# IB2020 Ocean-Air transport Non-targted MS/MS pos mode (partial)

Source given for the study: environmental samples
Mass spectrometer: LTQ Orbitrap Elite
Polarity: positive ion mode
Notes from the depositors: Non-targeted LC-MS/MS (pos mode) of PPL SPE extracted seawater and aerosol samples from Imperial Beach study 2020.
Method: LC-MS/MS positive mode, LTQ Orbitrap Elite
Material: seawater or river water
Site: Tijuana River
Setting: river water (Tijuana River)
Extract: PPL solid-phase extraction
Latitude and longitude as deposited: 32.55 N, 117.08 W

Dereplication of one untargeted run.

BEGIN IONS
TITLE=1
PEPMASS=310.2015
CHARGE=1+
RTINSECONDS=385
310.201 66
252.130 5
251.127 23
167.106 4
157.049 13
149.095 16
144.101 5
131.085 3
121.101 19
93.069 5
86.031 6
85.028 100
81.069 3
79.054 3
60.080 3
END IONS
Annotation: acylcarnitine; CAR 10:3; C17H27NO4; [M+H]+. The chain is known only by its carbons and double bonds.
Fragment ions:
  310.201 = precursor
  251.127 = C14H19O4+ (C3H9N lost)
  167.106 = C10H15O2+
  157.049 = C7H9O4+
  149.095 = C10H13O+
  144.101 = C7H14NO2+
  121.101 = C9H13+
  93.069 = C7H9+
  85.028 = C4H5O2+

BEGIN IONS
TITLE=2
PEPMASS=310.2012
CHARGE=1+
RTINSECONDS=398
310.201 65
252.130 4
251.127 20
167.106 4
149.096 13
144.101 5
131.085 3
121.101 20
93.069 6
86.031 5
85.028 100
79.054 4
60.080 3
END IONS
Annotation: [M+H]+ of CAR 10:3, C17H27NO4 (rule-based lipid annotation).
Fragment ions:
  310.201 = precursor
  251.127 = C14H19O4+ (C3H9N lost)
  149.096 = C10H13O+
  144.101 = C7H14NO2+
  121.101 = C9H13+
  93.069 = C7H9+
  85.028 = C4H5O2+

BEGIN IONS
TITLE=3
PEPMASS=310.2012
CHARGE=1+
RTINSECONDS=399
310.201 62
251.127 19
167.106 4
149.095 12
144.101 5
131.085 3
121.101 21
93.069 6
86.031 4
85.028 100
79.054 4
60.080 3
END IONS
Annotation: CAR 10:3, C17H27NO4, [M+H]+; acylcarnitine by its class-specific fragments.
Fragment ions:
  310.201 = precursor
  251.127 = C14H19O4+ (C3H9N lost)
  149.095 = C10H13O+
  144.101 = C7H14NO2+
  121.101 = C9H13+
  93.069 = C7H9+
  85.028 = C4H5O2+

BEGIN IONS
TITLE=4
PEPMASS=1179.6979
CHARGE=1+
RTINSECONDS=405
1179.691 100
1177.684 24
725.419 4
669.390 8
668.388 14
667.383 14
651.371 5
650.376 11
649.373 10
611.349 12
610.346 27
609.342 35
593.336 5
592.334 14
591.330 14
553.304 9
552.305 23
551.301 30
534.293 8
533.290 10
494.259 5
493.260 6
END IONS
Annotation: Unknown.

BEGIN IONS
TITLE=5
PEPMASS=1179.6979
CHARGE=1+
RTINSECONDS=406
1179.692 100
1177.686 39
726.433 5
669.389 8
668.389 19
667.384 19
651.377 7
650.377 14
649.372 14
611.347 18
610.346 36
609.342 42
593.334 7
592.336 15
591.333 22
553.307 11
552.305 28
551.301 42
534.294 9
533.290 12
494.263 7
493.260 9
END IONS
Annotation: No confident match or formula.

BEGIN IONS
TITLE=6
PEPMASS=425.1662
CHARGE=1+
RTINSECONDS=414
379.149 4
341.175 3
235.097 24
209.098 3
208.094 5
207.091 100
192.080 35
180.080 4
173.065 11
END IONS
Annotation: Not annotated.

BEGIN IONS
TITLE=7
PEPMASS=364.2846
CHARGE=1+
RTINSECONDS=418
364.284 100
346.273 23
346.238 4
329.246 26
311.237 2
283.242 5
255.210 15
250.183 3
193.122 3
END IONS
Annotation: C22H38NO3+; most likely C22H37NO3 as [M+H]+. No structure assigned.
Fragment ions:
  364.284 = precursor
  346.273 = C22H36NO2+ (H2O lost)
  329.246 = C22H33O2+ (H2O + NH3 lost)
  255.210 = C19H27+
  193.122 = C12H17O2+

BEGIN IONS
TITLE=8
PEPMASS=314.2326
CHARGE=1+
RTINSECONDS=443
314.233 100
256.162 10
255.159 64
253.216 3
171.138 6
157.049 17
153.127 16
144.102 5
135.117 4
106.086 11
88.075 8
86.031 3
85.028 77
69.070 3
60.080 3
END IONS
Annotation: Fragments are those of a acylcarnitine. Mass fits CAR 10:1, C17H31NO4, as [M+H]+.
Fragment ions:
  314.233 = precursor
  255.159 = C14H23O4+ (C3H9N lost)
  253.216 = C16H29O2+ (CH3NO2 lost)
  171.138 = C10H19O2+
  157.049 = C7H9O4+
  153.127 = C10H17O+
  144.102 = C7H14NO2+
  135.117 = C10H15+
  106.086 = C4H12NO2+
  88.075 = C4H10NO+
  85.028 = C4H5O2+
  60.080 = C3H10N+

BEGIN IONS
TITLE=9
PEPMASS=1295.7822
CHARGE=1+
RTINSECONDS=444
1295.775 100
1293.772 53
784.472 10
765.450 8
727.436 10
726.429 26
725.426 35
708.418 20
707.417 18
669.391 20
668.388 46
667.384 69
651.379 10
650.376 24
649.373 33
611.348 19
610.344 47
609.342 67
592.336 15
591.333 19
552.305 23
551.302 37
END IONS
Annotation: No confident match or formula.

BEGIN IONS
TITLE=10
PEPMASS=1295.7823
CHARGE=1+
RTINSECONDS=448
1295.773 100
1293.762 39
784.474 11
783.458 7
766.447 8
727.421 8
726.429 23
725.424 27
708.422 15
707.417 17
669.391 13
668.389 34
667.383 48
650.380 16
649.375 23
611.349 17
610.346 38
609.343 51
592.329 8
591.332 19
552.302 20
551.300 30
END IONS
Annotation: Unassigned.

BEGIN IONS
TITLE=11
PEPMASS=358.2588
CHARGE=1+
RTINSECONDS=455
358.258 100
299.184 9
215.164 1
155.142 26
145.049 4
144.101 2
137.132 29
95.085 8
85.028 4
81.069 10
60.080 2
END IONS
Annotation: Ion formula C19H36NO5+; adduct and structure open.
Fragment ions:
  358.258 = precursor
  299.184 = C16H27O5+ (C3H9N lost)
  155.142 = C10H19O+
  145.049 = C6H9O4+
  144.101 = C7H14NO2+
  137.132 = C10H17+
  95.085 = C7H11+
  85.028 = C4H5O2+
  81.069 = C6H9+
  60.080 = C3H10N+

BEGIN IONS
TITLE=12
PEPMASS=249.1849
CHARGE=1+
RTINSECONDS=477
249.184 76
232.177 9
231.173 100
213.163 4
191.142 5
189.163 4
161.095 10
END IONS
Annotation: C16H25O2+; most likely C16H24O2 as [M+H]+. No structure assigned.
Candidates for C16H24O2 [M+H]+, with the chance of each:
  CC1=C2CC3CC(CO)C(C)C2(CC1=O)C3(C)C 0.13
  CCCC1CCC2=C(CCC3(C)C2=CCC3O)O1 0.08
  CC1(C)CCCC2(C)C1=CC(=O)C1(C)OCCC21 0.04
  something else 0.75
Fragment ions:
  249.184 = precursor
  231.173 = C16H23O+ (H2O lost)
  191.142 = C13H19O+ (C3H6O lost)
  189.163 = C14H21+ (C2H4O2 lost)
  161.095 = C11H13O+ (C5H12O lost)

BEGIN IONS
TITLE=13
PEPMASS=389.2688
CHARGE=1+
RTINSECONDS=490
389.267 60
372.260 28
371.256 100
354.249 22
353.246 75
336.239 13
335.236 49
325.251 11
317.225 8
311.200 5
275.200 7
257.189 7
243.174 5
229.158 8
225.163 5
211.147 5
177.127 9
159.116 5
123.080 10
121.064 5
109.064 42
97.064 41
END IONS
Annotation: Ion formula C24H37O4+; adduct and structure open. Class: Steroids and steroid derivatives.
Fragment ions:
  389.267 = precursor
  371.256 = C24H35O3+ (H2O lost)
  353.246 = C24H33O2+ (2 H2O lost)
  335.236 = C24H31O+ (3 H2O lost)
  325.251 = C23H33O+ (CH2O2 + H2O lost)
  317.225 = C24H29+ (H8O4 lost)
  275.200 = C18H27O2+
  257.189 = C18H25O+
  243.174 = C17H23O+
  229.158 = C16H21O+
  225.163 = C17H21+
  211.147 = C16H19+
  177.127 = C12H17O+
  159.116 = C12H15+
  123.080 = C8H11O+
  121.064 = C8H9O+
  109.064 = C7H9O+
  97.064 = C6H9O+

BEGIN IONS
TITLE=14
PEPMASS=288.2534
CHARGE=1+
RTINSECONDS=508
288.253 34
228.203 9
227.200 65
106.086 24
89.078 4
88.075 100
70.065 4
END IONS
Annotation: [M+H]+ of C16H33NO3: Lauryl diethanolamide, CCCCCCCCCCCC(=O)N(CCO)CCO, or an isomer much like it. Class: Fatty Acyls.
Candidates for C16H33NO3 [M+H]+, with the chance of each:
  Lauryl diethanolamide, CCCCCCCCCCCC(=O)N(CCO)CCO 0.15
  something else 0.85
Fragment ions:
  288.253 = precursor
  227.200 = C14H27O2+ (C2H7NO lost)
  106.086 = C4H12NO2+
  88.075 = C4H10NO+

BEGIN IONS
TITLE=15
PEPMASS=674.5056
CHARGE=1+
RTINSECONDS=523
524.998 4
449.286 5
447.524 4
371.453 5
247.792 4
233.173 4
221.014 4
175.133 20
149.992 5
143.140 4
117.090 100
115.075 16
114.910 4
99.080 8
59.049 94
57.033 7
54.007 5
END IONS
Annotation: PPG (11), CC(O)COC(C)COC(C)COC(C)COC(C)COC(C)COC(C)COC(C)COC(C)COC(C)COC(C)CO; C33H68O12, [M+NH4]+. No standard was run.
Candidates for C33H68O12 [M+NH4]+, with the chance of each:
  PPG (11), CC(O)COC(C)COC(C)COC(C)COC(C)COC(C)COC(C)COC(C)COC(C)COC(C)COC(C)CO 0.92
  something else 0.08
Fragment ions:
  233.173 = C12H25O4+
  221.014 = C3H9O11+
  175.133 = C9H19O3+
  117.090 = C6H13O2+
  115.075 = C6H11O2+
  99.080 = C6H11O+
  59.049 = C3H7O+
  57.033 = C3H5O+

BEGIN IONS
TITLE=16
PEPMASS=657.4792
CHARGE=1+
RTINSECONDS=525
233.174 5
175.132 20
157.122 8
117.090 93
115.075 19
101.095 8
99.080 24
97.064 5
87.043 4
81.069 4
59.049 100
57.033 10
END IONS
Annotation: PPG (11), CC(O)COC(C)COC(C)COC(C)COC(C)COC(C)COC(C)COC(C)COC(C)COC(C)COC(C)CO; C33H68O12, [M+H]+. No standard was run.
Candidates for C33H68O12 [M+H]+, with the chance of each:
  PPG (11), CC(O)COC(C)COC(C)COC(C)COC(C)COC(C)COC(C)COC(C)COC(C)COC(C)COC(C)CO 0.90
  something else 0.10
Fragment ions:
  233.174 = C12H25O4+
  175.132 = C9H19O3+
  157.122 = C9H17O2+
  117.090 = C6H13O2+
  115.075 = C6H11O2+
  101.095 = C6H13O+
  99.080 = C6H11O+
  97.064 = C6H9O+
  87.043 = C4H7O2+
  81.069 = C6H9+
  59.049 = C3H7O+
  57.033 = C3H5O+

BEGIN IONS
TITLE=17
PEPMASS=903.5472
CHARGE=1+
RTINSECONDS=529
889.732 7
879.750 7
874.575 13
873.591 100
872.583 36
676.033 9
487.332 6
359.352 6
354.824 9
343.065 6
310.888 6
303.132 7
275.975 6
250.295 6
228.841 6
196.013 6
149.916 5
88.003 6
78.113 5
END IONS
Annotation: No confident match or formula.

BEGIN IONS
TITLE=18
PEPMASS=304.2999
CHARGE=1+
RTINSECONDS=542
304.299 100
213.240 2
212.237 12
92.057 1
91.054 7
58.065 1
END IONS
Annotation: [M]+ of C21H38N: Benzododecinium, CCCCCCCCCCCC[N+](C)(C)Cc1ccccc1, or an isomer much like it. Class: Benzene and substituted derivatives.
Candidates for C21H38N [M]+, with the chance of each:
  Benzododecinium, CCCCCCCCCCCC[N+](C)(C)Cc1ccccc1 0.93
  something else 0.07
Fragment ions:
  304.299 = precursor
  212.237 = C14H30N+ (C7H8 lost)
  91.054 = C7H7+
  58.065 = C3H8N+

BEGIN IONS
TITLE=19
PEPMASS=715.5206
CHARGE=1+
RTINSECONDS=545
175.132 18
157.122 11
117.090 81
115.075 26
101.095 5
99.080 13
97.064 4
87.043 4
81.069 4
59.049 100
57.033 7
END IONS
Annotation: PPG (12), CC(O)COC(C)COC(C)COC(C)COC(C)COC(C)COC(C)COC(C)COC(C)COC(C)COC(C)COC(C)CO; C36H74O13, [M+H]+. No standard was run.
Candidates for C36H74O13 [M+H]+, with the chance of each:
  PPG (12), CC(O)COC(C)COC(C)COC(C)COC(C)COC(C)COC(C)COC(C)COC(C)COC(C)COC(C)COC(C)CO 0.94
  something else 0.06
Fragment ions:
  175.132 = C9H19O3+
  157.122 = C9H17O2+
  117.090 = C6H13O2+
  115.075 = C6H11O2+
  101.095 = C6H13O+
  99.080 = C6H11O+
  97.064 = C6H9O+
  87.043 = C4H7O2+
  59.049 = C3H7O+
  57.033 = C3H5O+

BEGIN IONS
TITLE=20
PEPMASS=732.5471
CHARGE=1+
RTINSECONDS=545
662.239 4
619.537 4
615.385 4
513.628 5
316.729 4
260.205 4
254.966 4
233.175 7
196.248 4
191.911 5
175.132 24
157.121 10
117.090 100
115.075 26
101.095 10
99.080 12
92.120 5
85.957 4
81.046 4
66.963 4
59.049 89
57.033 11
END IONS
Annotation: PPG (12), CC(O)COC(C)COC(C)COC(C)COC(C)COC(C)COC(C)COC(C)COC(C)COC(C)COC(C)COC(C)CO; C36H74O13, [M+NH4]+. No standard was run.
Candidates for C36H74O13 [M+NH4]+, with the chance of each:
  PPG (12), CC(O)COC(C)COC(C)COC(C)COC(C)COC(C)COC(C)COC(C)COC(C)COC(C)COC(C)COC(C)CO 0.92
  something else 0.08
Fragment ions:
  233.175 = C12H25O4+
  175.132 = C9H19O3+
  157.121 = C9H17O2+
  117.090 = C6H13O2+
  115.075 = C6H11O2+
  101.095 = C6H13O+
  99.080 = C6H11O+
  59.049 = C3H7O+
  57.033 = C3H5O+

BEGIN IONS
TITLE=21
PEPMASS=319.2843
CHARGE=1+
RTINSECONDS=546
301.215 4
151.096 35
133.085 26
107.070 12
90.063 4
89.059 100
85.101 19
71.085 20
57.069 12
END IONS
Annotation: Neutral formula C18H38O4 ([M+H]+); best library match Triethylene Glycol Monododecyl Ether, SMILES CCCCCCCCCCCCOCCOCCOCCO. Chain isomers are possible.
Fragment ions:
  151.096 = C6H15O4+
  107.070 = C4H11O3+
  85.101 = C6H13+
  71.085 = C5H11+
  57.069 = C4H9+

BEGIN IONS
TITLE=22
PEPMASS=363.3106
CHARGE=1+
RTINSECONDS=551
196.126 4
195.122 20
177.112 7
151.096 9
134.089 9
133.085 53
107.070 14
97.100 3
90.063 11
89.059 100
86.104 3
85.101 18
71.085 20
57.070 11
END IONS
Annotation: C20H42O5, [M+H]+: 3,6,9,12-Tetraoxatetracosan-1-ol or an isomer (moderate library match). CCCCCCCCCCCCOCCOCCOCCOCCO Chain, branch and double-bond positions are not determined.
Fragment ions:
  195.122 = C8H19O5+
  151.096 = C6H15O4+
  107.070 = C4H11O3+
  97.100 = C7H13+
  85.101 = C6H13+
  71.085 = C5H11+
  57.070 = C4H9+

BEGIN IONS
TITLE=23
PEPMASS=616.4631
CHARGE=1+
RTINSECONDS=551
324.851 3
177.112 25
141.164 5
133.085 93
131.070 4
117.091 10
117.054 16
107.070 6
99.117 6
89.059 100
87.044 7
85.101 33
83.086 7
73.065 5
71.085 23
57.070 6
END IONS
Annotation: C30H66NO11+; most likely C30H62O11 as [M+NH4]+. No structure assigned. Class: Organooxygen compounds.
Candidates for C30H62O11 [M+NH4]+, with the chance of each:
  CCCCCCCCCCOCCOCCOCCOCCOCCOCCOCCOCCOCCOCCO 0.46
  something else 0.54
Fragment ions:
  177.112 = C8H17O4+
  141.164 = C10H21+
  131.070 = C6H11O3+
  117.091 = C6H13O2+
  117.054 = C5H9O3+
  107.070 = C4H11O3+
  99.117 = C7H15+
  89.059 = C4H9O2+
  87.044 = C4H7O2+
  85.101 = C6H13+
  83.086 = C6H11+
  73.065 = C4H9O+
  71.085 = C5H11+
  57.070 = C4H9+

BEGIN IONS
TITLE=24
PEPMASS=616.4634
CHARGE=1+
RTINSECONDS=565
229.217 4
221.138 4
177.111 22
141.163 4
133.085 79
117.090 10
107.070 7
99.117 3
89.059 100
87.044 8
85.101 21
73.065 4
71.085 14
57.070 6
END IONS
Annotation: Level 3: related to the [M+NH4]+ ion of Polidocanol, CCCCCCCCCCCCOCCOCCOCCOCCOCCOCCOCCOCCOCCO, with +O (+15.9949 Da). (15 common, 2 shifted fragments) Ion C30H66NO11+, neutral C30H62O11. Probably an extra oxygen (hydroxylated or oxidized form); the site is not known. The link is tentative.
Fragment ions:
  221.138 = C10H21O5+
  177.111 = C8H17O4+
  117.090 = C6H13O2+
  107.070 = C4H11O3+
  99.117 = C7H15+
  89.059 = C4H9O2+
  87.044 = C4H7O2+
  85.101 = C6H13+
  73.065 = C4H9O+
  71.085 = C5H11+
  57.070 = C4H9+

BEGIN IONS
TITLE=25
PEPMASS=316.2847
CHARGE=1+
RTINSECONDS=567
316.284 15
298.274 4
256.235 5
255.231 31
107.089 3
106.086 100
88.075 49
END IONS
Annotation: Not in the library, but it fragments like Lauryl diethanolamide (CCCCCCCCCCCC(=O)N(CCO)CCO) offset by +28.0313 = +C2H4. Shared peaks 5, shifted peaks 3. So [M+H]+ of C18H37NO3. Most simply C2H4 more (chain two carbons longer, or two methyls), position undetermined. Treat the relationship as a lead only.
Fragment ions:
  316.284 = precursor
  298.274 = C18H36NO2+ (H2O lost)
  255.231 = C16H31O2+ (C2H7NO lost)
  106.086 = C4H12NO2+
  88.075 = C4H10NO+
